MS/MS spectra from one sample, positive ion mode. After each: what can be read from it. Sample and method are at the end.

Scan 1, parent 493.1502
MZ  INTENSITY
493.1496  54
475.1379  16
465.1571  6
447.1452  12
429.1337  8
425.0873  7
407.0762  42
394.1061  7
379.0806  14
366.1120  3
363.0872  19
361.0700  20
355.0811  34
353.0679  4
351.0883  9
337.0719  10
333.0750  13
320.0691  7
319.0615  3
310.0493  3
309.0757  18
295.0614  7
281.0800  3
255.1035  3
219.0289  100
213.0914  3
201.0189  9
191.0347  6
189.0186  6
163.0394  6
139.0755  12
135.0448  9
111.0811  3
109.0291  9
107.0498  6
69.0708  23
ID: The ion is C27H25O9+. Retention time: 3.1 min.
Assigned peaks: 493.1496 = precursor; 475.1379 = C27H23O8+ (H2O lost); 465.1571 = C26H25O8+ (CO lost); 447.1452 = C26H23O7+ (CH2O2 lost); 429.1337 = C26H21O6+ (CH2O2 + H2O lost); 425.0873 = C22H17O9+ (C5H8 lost); 407.0762 = C22H15O8+ (C5H10O lost); 379.0806 = C21H15O7+; 363.0872 = C21H15O6+; 361.0700 = C21H13O6+; 355.0811 = C19H15O7+; 353.0679 = C19H13O7+; 351.0883 = C20H15O6+; 337.0719 = C19H13O6+; 333.0750 = C20H13O5+; 309.0757 = C18H13O5+; 295.0614 = C17H11O5+; 219.0289 = C11H7O5+; 191.0347 = C10H7O4+; 163.0394 = C9H7O3+; 139.0755 = C8H11O2+; 135.0448 = C8H7O2+; 109.0291 = C6H5O2+; 107.0498 = C7H7O+; 69.0708 = C5H9+

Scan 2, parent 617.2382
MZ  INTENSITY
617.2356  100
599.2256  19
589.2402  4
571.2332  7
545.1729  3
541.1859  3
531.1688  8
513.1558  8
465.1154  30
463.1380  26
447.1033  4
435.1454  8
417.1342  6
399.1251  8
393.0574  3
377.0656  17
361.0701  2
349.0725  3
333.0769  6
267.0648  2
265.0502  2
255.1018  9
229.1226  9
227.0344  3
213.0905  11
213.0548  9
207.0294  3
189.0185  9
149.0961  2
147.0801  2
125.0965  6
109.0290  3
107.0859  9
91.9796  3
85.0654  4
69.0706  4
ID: Precursor ion composition C28H34FN6O9+; no structure assigned. Retention time: 3.2 min.
Assigned peaks: 617.2356 = precursor; 599.2256 = C28H32FN6O8+ (H2O lost); 589.2402 = C27H34FN6O8+ (CO lost); 571.2332 = C27H32FN6O7+ (CH2O2 lost); 541.1859 = C25H26FN6O7+ (C3H8O2 lost); 465.1154 = C18H18FN6O8+; 447.1033 = C18H17N5O9+•; 149.0961 = C10H13O+; 125.0965 = C8H13O+; 85.0654 = C5H9O+; 69.0706 = C5H9+

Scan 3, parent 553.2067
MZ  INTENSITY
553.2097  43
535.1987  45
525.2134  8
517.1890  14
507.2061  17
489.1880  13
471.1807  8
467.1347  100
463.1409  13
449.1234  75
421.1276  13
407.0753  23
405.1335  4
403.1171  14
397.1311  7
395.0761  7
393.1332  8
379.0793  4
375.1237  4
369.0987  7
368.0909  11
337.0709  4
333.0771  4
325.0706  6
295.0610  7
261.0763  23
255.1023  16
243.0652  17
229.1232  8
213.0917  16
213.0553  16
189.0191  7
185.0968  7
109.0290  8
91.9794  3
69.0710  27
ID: The ion is C30H33O10+. Retention time: 3.2 min.
Assigned peaks: 553.2097 = precursor; 535.1987 = C30H31O9+ (H2O lost); 525.2134 = C29H33O9+ (CO lost); 517.1890 = C30H29O8+ (2 H2O lost); 471.1807 = C29H27O6+ (CH6O4 lost); 467.1347 = C25H23O9+ (C5H10O lost); 463.1409 = C26H23O8+ (C4H10O2 lost); 449.1234 = C25H21O8+; 421.1276 = C24H21O7+; 407.0753 = C22H15O8+; 403.1171 = C24H19O6+; 397.1311 = C22H21O7+; 395.0761 = C21H15O8+; 393.1332 = C23H21O6+; 369.0987 = C20H17O7+; 368.0909 = C20H16O7+•; 325.0706 = C18H13O6+; 295.0610 = C17H11O5+; 261.0763 = C14H13O5+; 255.1023 = C16H15O3+; 243.0652 = C14H11O4+; 229.1232 = C15H17O2+; 213.0917 = C14H13O2+; 213.0553 = C13H9O3+; 185.0968 = C13H13O+; 109.0290 = C6H5O2+; 69.0710 = C5H9+

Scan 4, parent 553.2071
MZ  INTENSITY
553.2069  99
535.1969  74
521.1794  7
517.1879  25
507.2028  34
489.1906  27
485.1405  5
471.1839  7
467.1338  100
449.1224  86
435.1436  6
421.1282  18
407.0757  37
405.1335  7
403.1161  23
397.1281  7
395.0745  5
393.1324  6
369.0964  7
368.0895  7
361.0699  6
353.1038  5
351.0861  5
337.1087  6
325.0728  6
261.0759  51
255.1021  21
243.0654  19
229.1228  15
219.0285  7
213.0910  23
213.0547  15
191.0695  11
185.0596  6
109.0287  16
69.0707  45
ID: The ion is C30H33O10+. Retention time: 3.1 min.
Assigned peaks: 553.2069 = precursor; 535.1969 = C30H31O9+ (H2O lost); 521.1794 = C29H29O9+ (CH4O lost); 517.1879 = C30H29O8+ (2 H2O lost); 507.2028 = C29H31O8+ (CH2O2 lost); 489.1906 = C29H29O7+ (CH2O2 + H2O lost); 471.1839 = C29H27O6+ (CH6O4 lost); 467.1338 = C25H23O9+ (C5H10O lost); 449.1224 = C25H21O8+; 435.1436 = C25H23O7+; 421.1282 = C24H21O7+; 407.0757 = C22H15O8+; 405.1335 = C24H21O6+; 397.1281 = C22H21O7+; 393.1324 = C23H21O6+; 369.0964 = C20H17O7+; 361.0699 = C21H13O6+; 353.1038 = C20H17O6+; 351.0861 = C20H15O6+; 337.1087 = C20H17O5+; 325.0728 = C18H13O6+; 261.0759 = C14H13O5+; 255.1021 = C16H15O3+; 243.0654 = C14H11O4+; 229.1228 = C15H17O2+; 219.0285 = C11H7O5+; 213.0910 = C14H13O2+; 213.0547 = C13H9O3+; 185.0596 = C12H9O2+; 109.0287 = C6H5O2+; 69.0707 = C5H9+

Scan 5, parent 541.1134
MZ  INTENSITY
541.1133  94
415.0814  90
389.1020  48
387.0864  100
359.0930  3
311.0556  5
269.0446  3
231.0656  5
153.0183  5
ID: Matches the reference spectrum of Volkensiflavone. Formula C30H20O10, ion [M+H]+, structure O=C1c2c(O)cc(O)cc2OC(c2ccc(O)cc2)C1c1c(O)cc(O)c2c(=O)cc(-c3ccc(O)cc3)oc12. Retention time: 2.7 min.
Assigned peaks: 541.1133 = precursor; 415.0814 = C24H15O7+; 389.1020 = C23H17O6+; 387.0864 = C23H15O6+; 359.0930 = C22H15O5+; 311.0556 = C17H11O6+; 269.0446 = C15H9O5+; 231.0656 = C13H11O4+; 153.0183 = C7H5O4+

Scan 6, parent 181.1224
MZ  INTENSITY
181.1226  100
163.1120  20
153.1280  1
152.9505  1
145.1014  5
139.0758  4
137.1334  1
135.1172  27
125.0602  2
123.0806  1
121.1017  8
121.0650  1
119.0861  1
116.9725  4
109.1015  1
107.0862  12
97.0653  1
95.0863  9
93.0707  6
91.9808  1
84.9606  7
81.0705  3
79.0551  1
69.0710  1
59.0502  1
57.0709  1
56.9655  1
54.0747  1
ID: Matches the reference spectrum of Dihydroactinidiolide. Formula C11H16O2, ion [M+H]+, structure CC1(C)CCCC2(C)OC(=O)C=C12. Belongs to Organoheterocyclic compounds > Benzofurans. Retention time: 2.9 min.
Assigned peaks: 181.1226 = precursor; 163.1120 = C11H15O+ (H2O lost); 153.1280 = C10H17O+ (CO lost); 145.1014 = C11H13+ (2 H2O lost); 139.0758 = C8H11O2+ (C3H6 lost); 137.1334 = C10H17+ (CO2 lost); 135.1172 = C10H15+ (CH2O2 lost); 125.0602 = C7H9O2+ (C4H8 lost); 123.0806 = C8H11O+ (C3H6O lost); 121.1017 = C9H13+ (C2H4O2 lost); 121.0650 = C8H9O+ (C3H8O lost); 119.0861 = C9H11+ (C2H6O2 lost); 109.1015 = C8H13+ (C3H4O2 lost); 107.0862 = C8H11+ (C3H6O2 lost); 97.0653 = C6H9O+ (C5H8O lost); 95.0863 = C7H11+ (C4H6O2 lost); 93.0707 = C7H9+ (C4H8O2 lost); 81.0705 = C6H9+; 79.0551 = C6H7+; 69.0710 = C5H9+; 59.0502 = C3H7O+; 57.0709 = C4H9+

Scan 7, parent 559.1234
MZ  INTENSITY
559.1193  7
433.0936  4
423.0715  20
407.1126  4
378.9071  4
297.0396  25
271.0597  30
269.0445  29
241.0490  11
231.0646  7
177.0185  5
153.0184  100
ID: The ion is C30H23O11+. Retention time: 2.2 min.
Assigned peaks: 559.1193 = precursor; 423.0715 = C22H15O9+; 407.1126 = C23H19O7+; 297.0396 = C16H9O6+; 271.0597 = C15H11O5+; 269.0445 = C15H9O5+; 241.0490 = C14H9O4+; 231.0646 = C13H11O4+; 177.0185 = C9H5O4+; 153.0184 = C7H5O4+

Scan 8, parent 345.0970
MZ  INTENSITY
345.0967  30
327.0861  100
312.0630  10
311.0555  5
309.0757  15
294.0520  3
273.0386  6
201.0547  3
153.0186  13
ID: Ion C18H17O7+, likely [M+H]+ of C18H16O7; structure open. Retention time: 2.4 min.
Assigned peaks: 345.0967 = precursor; 327.0861 = C18H15O6+ (H2O lost); 311.0555 = C17H11O6+ (CH6O lost); 309.0757 = C18H13O5+ (2 H2O lost); 273.0386 = C14H9O6+ (C4H8O lost); 153.0186 = C7H5O4+

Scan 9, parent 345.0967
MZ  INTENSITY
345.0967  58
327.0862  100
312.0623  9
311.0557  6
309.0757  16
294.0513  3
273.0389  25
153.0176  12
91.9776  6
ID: Ion C18H17O7+, likely [M+H]+ of C18H16O7; structure open. Likely class: Benzopyrans. Retention time: 2.5 min.
Assigned peaks: 345.0967 = precursor; 327.0862 = C18H15O6+ (H2O lost); 311.0557 = C17H11O6+ (CH6O lost); 309.0757 = C18H13O5+ (2 H2O lost); 273.0389 = C14H9O6+ (C4H8O lost)

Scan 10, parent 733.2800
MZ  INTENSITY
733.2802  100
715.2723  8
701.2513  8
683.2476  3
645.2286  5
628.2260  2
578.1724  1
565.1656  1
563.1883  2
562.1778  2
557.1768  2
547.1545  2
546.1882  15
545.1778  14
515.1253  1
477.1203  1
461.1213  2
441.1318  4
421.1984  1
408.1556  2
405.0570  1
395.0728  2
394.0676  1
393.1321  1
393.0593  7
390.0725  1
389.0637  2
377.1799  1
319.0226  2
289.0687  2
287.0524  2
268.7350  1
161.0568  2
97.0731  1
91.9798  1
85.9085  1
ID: Ion C36H43F2N2O12+; neutral C36H42F2N2O12, RDBE 16; structure open. Retention time: 3.5 min.
Assigned peaks: 733.2802 = precursor; 715.2723 = C36H41F2N2O11+ (H2O lost); 701.2513 = C35H39F2N2O11+ (CH4O lost); 683.2476 = C36H40FO12+ (H3FN2 lost); 565.1656 = C26H27F2N2O10+; 515.1253 = C25H21F2N2O8+; 161.0568 = C5H9N2O4+

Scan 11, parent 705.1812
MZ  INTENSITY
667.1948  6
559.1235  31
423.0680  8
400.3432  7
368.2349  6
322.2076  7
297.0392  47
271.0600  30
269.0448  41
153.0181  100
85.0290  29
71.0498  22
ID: Ion C36H33O15+, likely [M+H]+ of C36H32O15; structure open. Likely class: Flavonoids. Retention time: 2.3 min.
Assigned peaks: 559.1235 = C30H23O11+; 297.0392 = C16H9O6+; 271.0600 = C15H11O5+; 269.0448 = C15H9O5+; 153.0181 = C7H5O4+; 85.0290 = C4H5O2+; 71.0498 = C4H7O+

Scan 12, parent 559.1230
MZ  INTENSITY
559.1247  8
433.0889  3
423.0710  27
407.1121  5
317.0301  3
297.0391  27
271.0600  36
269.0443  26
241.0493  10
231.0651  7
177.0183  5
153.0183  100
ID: The ion is C30H23O11+. Likely class: Flavonoids. Retention time: 2.5 min.
Assigned peaks: 559.1247 = precursor; 423.0710 = C22H15O9+; 407.1121 = C23H19O7+; 297.0391 = C16H9O6+; 271.0600 = C15H11O5+; 269.0443 = C15H9O5+; 241.0493 = C14H9O4+; 231.0651 = C13H11O4+; 177.0183 = C9H5O4+; 153.0183 = C7H5O4+

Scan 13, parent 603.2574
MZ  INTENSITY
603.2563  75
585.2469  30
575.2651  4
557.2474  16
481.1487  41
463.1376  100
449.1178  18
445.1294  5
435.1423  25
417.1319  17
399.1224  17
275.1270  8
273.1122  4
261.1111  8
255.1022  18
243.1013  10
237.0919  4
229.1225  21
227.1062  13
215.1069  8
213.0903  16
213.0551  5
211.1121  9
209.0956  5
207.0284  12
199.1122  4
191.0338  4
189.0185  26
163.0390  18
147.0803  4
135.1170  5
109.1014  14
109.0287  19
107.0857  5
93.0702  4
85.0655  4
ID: The ion is C33H40NaO9+. This ion alone may not settle the call. Retention time: 3.7 min.
Assigned peaks: 603.2563 = precursor; 585.2469 = C33H38NaO8+ (H2O lost); 575.2651 = C32H40NaO8+ (CO lost); 445.1294 = C24H22NaO7+; 435.1423 = C23H24NaO7+; 417.1319 = C23H22NaO6+; 399.1224 = C23H20NaO5+; 273.1122 = C16H17O4+; 261.1111 = C13H18NaO4+; 255.1022 = C16H15O3+; 243.1013 = C15H15O3+; 237.0919 = C16H13O2+; 229.1225 = C15H17O2+; 227.1062 = C15H15O2+; 215.1069 = C14H15O2+; 213.0903 = C12H14NaO2+; 213.0551 = C13H9O3+; 211.1121 = C15H15O+; 209.0956 = C15H13O+; 207.0284 = C10H7O5+; 199.1122 = C14H15O+; 191.0338 = C10H7O4+; 163.0390 = C9H7O3+; 147.0803 = C10H11O+; 135.1170 = C10H15+; 109.1014 = C8H13+; 109.0287 = C6H5O2+; 107.0857 = C8H11+; 93.0702 = C7H9+; 85.0655 = C5H9O+

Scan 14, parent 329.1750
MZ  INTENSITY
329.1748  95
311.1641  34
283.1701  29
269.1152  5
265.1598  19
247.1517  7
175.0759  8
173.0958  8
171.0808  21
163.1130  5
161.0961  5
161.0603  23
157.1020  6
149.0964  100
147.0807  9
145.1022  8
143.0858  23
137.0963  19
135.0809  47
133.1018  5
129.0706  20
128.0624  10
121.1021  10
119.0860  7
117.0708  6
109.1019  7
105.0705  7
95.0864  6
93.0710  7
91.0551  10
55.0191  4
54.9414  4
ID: The ion is C20H25O4+. May be an in-source fragment. Retention time: 3.1 min.
Assigned peaks: 329.1748 = precursor; 311.1641 = C20H23O3+ (H2O lost); 283.1701 = C19H23O2+ (CH2O2 lost); 265.1598 = C19H21O+ (CH2O2 + H2O lost); 175.0759 = C11H11O2+; 173.0958 = C12H13O+; 171.0808 = C12H11O+; 163.1130 = C11H15O+; 161.0961 = C11H13O+; 161.0603 = C10H9O2+; 157.1020 = C12H13+; 149.0964 = C10H13O+; 147.0807 = C10H11O+; 145.1022 = C11H13+; 143.0858 = C11H11+; 137.0963 = C9H13O+; 135.0809 = C9H11O+; 133.1018 = C10H13+; 129.0706 = C10H9+; 128.0624 = C10H8+•; 121.1021 = C9H13+; 119.0860 = C9H11+; 117.0708 = C9H9+; 109.1019 = C8H13+; 105.0705 = C8H9+; 95.0864 = C7H11+; 93.0710 = C7H9+; 91.0551 = C7H7+

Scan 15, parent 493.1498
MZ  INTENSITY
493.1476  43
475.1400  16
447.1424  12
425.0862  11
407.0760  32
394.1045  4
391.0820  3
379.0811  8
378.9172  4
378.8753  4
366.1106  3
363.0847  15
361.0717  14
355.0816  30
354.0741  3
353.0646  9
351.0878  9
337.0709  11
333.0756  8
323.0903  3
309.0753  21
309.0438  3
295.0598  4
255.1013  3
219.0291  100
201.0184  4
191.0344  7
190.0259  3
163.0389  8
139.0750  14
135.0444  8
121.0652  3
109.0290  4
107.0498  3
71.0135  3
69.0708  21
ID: The ion is C27H25O9+. Retention time: 2.9 min.
Assigned peaks: 493.1476 = precursor; 475.1400 = C27H23O8+ (H2O lost); 447.1424 = C26H23O7+ (CH2O2 lost); 425.0862 = C22H17O9+ (C5H8 lost); 407.0760 = C22H15O8+ (C5H10O lost); 379.0811 = C21H15O7+; 361.0717 = C21H13O6+; 355.0816 = C19H15O7+; 353.0646 = C19H13O7+; 351.0878 = C20H15O6+; 337.0709 = C19H13O6+; 333.0756 = C20H13O5+; 309.0753 = C18H13O5+; 219.0291 = C11H7O5+; 191.0344 = C10H7O4+; 163.0389 = C9H7O3+; 139.0750 = C8H11O2+; 135.0444 = C8H7O2+; 69.0708 = C5H9+

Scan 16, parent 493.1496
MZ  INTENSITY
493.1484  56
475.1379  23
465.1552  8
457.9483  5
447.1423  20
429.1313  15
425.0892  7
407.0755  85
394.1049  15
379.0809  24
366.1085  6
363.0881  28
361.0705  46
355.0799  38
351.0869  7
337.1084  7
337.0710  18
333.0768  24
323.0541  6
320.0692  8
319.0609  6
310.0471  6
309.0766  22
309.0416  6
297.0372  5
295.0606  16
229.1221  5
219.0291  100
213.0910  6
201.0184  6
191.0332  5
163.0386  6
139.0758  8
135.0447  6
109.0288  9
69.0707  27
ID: The ion is C27H25O9+. Retention time: 3.0 min.
Assigned peaks: 493.1484 = precursor; 475.1379 = C27H23O8+ (H2O lost); 465.1552 = C26H25O8+ (CO lost); 425.0892 = C22H17O9+ (C5H8 lost); 407.0755 = C22H15O8+ (C5H10O lost); 394.1049 = C22H18O7+•; 379.0809 = C21H15O7+; 363.0881 = C21H15O6+; 361.0705 = C21H13O6+; 351.0869 = C20H15O6+; 337.1084 = C20H17O5+; 337.0710 = C19H13O6+; 333.0768 = C20H13O5+; 323.0541 = C18H11O6+; 319.0609 = C19H11O5+; 309.0766 = C18H13O5+; 309.0416 = C17H9O6+; 295.0606 = C17H11O5+; 229.1221 = C15H17O2+; 219.0291 = C11H7O5+; 213.0910 = C14H13O2+; 163.0386 = C9H7O3+; 139.0758 = C8H11O2+; 135.0447 = C8H7O2+; 109.0288 = C6H5O2+; 69.0707 = C5H9+

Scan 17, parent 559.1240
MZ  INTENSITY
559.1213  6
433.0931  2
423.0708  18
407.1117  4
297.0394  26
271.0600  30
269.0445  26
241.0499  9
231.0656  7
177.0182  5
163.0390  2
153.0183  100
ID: The ion is C30H23O11+. Likely class: Flavonoids. Retention time: 2.5 min.
Assigned peaks: 559.1213 = precursor; 423.0708 = C22H15O9+; 297.0394 = C16H9O6+; 271.0600 = C15H11O5+; 269.0445 = C15H9O5+; 241.0499 = C14H9O4+; 231.0656 = C13H11O4+; 177.0182 = C9H5O4+; 153.0183 = C7H5O4+

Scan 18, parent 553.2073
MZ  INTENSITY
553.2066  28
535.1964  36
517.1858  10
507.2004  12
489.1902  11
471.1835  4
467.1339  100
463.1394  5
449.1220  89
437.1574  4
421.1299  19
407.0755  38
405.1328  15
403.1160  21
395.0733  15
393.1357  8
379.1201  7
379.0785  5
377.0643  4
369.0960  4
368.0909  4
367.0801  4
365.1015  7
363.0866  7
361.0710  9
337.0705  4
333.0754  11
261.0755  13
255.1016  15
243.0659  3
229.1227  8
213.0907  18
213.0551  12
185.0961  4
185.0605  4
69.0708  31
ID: Ion C30H33O10+, likely [M+H]+ of C30H32O10; structure open. Retention time: 3.5 min.
Assigned peaks: 553.2066 = precursor; 535.1964 = C30H31O9+ (H2O lost); 517.1858 = C30H29O8+ (2 H2O lost); 507.2004 = C29H31O8+ (CH2O2 lost); 489.1902 = C29H29O7+ (CH2O2 + H2O lost); 471.1835 = C29H27O6+ (CH6O4 lost); 467.1339 = C25H23O9+ (C5H10O lost); 463.1394 = C26H23O8+ (C4H10O2 lost); 449.1220 = C25H21O8+; 421.1299 = C24H21O7+; 407.0755 = C22H15O8+; 405.1328 = C24H21O6+; 393.1357 = C23H21O6+; 379.1201 = C22H19O6+; 377.0643 = C21H13O7+; 365.1015 = C21H17O6+; 363.0866 = C21H15O6+; 361.0710 = C21H13O6+; 337.0705 = C19H13O6+; 333.0754 = C20H13O5+; 261.0755 = C14H13O5+; 255.1016 = C16H15O3+; 229.1227 = C15H17O2+; 213.0907 = C14H13O2+; 213.0551 = C13H9O3+; 185.0961 = C13H13O+; 185.0605 = C12H9O2+; 69.0708 = C5H9+

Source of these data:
Organism or sample type: Garcinia hanburyi
Mass spectrometer: Q Exactive
Sample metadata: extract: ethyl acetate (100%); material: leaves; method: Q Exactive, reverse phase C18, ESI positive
Project: sdiv ecometabolomics toydataset
